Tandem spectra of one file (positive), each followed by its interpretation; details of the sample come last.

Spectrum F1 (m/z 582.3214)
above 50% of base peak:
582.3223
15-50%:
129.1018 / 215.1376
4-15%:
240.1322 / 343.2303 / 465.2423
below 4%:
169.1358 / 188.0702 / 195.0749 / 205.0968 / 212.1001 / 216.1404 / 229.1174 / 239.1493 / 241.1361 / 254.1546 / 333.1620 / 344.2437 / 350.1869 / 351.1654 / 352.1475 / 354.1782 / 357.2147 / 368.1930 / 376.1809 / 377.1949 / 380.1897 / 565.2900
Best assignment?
C26H44N7O8+; most likely C26H43N7O8 as [M+H]+. No structure assigned. Class: Polypeptides. Retention time: 1.0 min.

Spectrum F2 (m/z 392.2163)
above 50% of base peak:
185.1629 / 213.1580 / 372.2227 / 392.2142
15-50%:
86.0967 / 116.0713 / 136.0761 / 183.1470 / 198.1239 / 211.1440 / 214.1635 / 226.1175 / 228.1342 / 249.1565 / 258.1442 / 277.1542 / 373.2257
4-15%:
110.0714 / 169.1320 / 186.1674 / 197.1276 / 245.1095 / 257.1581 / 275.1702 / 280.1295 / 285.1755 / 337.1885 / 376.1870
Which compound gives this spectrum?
C20H30N3O5+; most likely C20H29N3O5 as [M+H]+. No structure assigned. Retention time: 2.2 min.

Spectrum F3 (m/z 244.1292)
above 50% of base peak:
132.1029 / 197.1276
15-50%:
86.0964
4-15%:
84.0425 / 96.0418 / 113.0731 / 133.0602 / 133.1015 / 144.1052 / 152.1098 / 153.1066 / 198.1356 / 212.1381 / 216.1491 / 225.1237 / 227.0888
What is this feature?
The ion is C10H18N3O4+. Retention time: 2.3 min.

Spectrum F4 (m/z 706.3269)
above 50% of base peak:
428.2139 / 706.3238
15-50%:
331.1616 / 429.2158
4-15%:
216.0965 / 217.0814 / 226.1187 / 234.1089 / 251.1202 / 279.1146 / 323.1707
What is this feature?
C32H48N7O9S+; most likely C32H47N7O9S as [M+H]+. No structure assigned. Class: Polypeptides. Retention time: 2.5 min.
Candidates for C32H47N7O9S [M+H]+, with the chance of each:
CSCCC(N)C(=O)NC(Cc1ccccc1)C(=O)N1CCCC1C(=O)N1CCCC1C(=O)NC(CCC(N)=O)C(=O)NC(CO)C(=O)O (in silico) 0.21
other 0.79

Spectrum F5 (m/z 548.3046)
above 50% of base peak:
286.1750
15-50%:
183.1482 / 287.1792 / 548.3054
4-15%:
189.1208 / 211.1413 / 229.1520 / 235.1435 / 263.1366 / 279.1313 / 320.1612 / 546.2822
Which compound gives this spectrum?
C27H42N5O7+; most likely C27H41N5O7 as [M+H]+. No structure assigned. Class: Polypeptides. Retention time: 2.5 min.

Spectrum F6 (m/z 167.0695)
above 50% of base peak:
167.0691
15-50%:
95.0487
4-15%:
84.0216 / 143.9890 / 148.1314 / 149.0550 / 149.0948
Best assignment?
C9H11O3+; most likely C9H10O3 as [M+H]+. No structure assigned. Retention time: 5.2 min.
Candidates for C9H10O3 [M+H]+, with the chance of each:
2,3-Dimethoxybenzaldehyde, COc1cccc(C=O)c1OC 0.30
3,5-Dimethoxybenzaldehyde, COc1cc(C=O)cc(OC)c1 0.06
other 0.64

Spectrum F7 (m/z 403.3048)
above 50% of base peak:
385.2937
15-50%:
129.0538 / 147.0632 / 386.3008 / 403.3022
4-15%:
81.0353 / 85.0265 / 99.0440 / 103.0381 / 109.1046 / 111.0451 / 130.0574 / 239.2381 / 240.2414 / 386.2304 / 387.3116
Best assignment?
The ion is C22H43O6+. Class: Fatty Acyls. Retention time: 6.9 min.
Candidates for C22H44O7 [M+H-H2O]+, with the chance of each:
CCCCCCCCCCCCCCCC(=O)OC(C(O)CO)C(O)C(O)CO 0.13
CCCCCCCCCCCCCCCC(=O)OC(CO)C(O)C(O)C(O)CO 0.10
2,3,4,5,6-pentahydroxyhexyl hexadecanoate, CCCCCCCCCCCCCCCC(=O)OCC(O)C(O)C(O)C(O)CO 0.05
other 0.72

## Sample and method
Sample origin: Staphylococcus epidermidis
Mass spectrometer: maXis
Sample: medium: Tryptic Soy Broth; extract: methanol; material: bacterial culture supernatant extract; setting: healthy human skin isolate
Data set: Staphylococcus healthy skin isolates
Accession: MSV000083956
